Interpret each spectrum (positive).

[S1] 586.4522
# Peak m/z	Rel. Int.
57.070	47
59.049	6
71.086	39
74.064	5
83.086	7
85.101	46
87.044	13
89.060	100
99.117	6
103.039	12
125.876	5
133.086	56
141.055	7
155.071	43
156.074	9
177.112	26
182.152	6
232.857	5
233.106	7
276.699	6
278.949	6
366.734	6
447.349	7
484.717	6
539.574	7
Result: Ion C29H64NO10+, likely [M+NH4]+ of C29H60O10; structure open. Likely class: Organooxygen compounds. Retention 6.2 min.
Possible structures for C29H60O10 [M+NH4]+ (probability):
  CCCCCCCCCCCOCCOCCOCCOCCOCCOCCOCCOCCOCCO (0.52)
  not listed (0.48)
Annotated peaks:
  57.070 C4H9+
  59.049 C3H7O+
  71.086 C5H11+
  83.086 C6H11+
  85.101 C6H13+
  87.044 C4H7O2+
  89.060 C4H9O2+
  99.117 C7H15+
  103.039 C4H7O3+
  133.086 C6H13O3+
  141.055 C7H9O3+
  155.071 C8H11O3+
  177.112 C8H17O4+

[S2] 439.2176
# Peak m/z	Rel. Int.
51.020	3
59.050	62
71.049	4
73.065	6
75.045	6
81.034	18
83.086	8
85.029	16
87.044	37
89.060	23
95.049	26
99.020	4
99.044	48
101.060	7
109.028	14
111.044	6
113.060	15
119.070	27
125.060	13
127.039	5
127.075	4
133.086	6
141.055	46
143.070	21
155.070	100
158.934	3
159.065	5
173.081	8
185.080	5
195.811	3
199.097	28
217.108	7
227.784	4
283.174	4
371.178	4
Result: Best ion formula, uncertain: C19H35O11+. Retention 5.7 min.
Annotated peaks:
  59.050 C3H7O+
  73.065 C4H9O+
  75.045 C3H7O2+
  81.034 C5H5O+
  83.086 C6H11+
  85.029 C4H5O2+
  87.044 C4H7O2+
  89.060 C4H9O2+
  95.049 C6H7O+
  99.044 C5H7O2+
  101.060 C5H9O2+
  109.028 C6H5O2+
  111.044 C6H7O2+
  113.060 C6H9O2+
  119.070 C5H11O3+
  125.060 C7H9O2+
  127.039 C6H7O3+
  133.086 C6H13O3+
  141.055 C7H9O3+
  143.070 C7H11O3+
  155.070 C8H11O3+
  159.065 C7H11O4+
  173.081 C8H13O4+
  185.080 C9H13O4+
  199.097 C10H15O4+
  217.108 C10H17O5+

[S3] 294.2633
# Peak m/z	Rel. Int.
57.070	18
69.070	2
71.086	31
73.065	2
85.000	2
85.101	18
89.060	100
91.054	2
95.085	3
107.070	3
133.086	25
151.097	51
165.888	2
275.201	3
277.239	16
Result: Ion C15H36NO4+, likely [M+NH4]+ of C15H32O4; structure open. Likely class: Organooxygen compounds. Retention 5.8 min.
Possible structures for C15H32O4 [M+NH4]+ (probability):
  2-[2-(2-nonoxyethoxy)ethoxy]ethanol, CCCCCCCCCOCCOCCOCCO (0.49)
  2-[2-[2-(7-methyloctoxy)ethoxy]ethoxy]ethanol, CC(C)CCCCCCOCCOCCOCCO (0.04)
  2-[2-[2-(6-methyloctoxy)ethoxy]ethoxy]ethanol, CCC(C)CCCCCOCCOCCOCCO (0.04)
  not listed (0.43)
Annotated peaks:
  57.070 C4H9+
  71.086 C5H11+
  85.101 C6H13+
  151.097 C6H15O4+

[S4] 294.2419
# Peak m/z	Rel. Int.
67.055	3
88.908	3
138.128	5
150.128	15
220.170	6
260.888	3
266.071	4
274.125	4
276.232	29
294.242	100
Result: Ion C18H32NO2+, likely [M+H]+ of C18H31NO2; structure open. Retention 6.7 min.
Annotated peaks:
  67.055 C5H7+
  138.128 C9H16N+
  150.128 C10H16N+
  220.170 C14H22NO+ (C4H10O lost)
  276.232 C18H30NO+ (H2O lost)
  294.242 C18H32NO2+ precursor

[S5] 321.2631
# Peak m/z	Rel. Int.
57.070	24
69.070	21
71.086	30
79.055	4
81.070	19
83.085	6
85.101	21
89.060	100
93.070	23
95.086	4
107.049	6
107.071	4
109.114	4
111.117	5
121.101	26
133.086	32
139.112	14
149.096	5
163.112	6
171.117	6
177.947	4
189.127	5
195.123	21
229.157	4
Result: Ion C17H37O5+, likely [M+H]+ of C17H36O5; structure open. Likely class: Organooxygen compounds. Retention 5.8 min.
Possible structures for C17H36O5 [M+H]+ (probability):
  2-[2-[2-(2-nonoxyethoxy)ethoxy]ethoxy]ethanol, CCCCCCCCCOCCOCCOCCOCCO (0.30)
  2-[2-[2-[2-(7-methyloctoxy)ethoxy]ethoxy]ethoxy]ethanol, CC(C)CCCCCCOCCOCCOCCOCCO (0.04)
  not listed (0.66)
Annotated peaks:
  57.070 C4H9+
  69.070 C5H9+
  71.086 C5H11+
  81.070 C6H9+
  83.085 C6H11+
  85.101 C6H13+
  93.070 C7H9+
  107.049 C7H7O+
  107.071 C4H11O3+
  111.117 C8H15+
  121.101 C9H13+
  139.112 C9H15O+
  149.096 C10H13O+
  163.112 C11H15O+
  195.123 C8H19O5+

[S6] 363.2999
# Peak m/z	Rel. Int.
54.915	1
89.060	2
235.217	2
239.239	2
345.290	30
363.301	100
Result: The ion is C22H39N2O2+. Retention 7.0 min.
Annotated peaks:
  235.217 C15H27N2+
  345.290 C22H37N2O+ (H2O lost)
  363.301 C22H39N2O2+ precursor

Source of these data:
Organism: Homo sapiens
Mass spectrometer: Q Exactive
Run details: extract: 80% methanol; time: 10:00 h; material: saliva
Study: SEED - Saliva Dataset
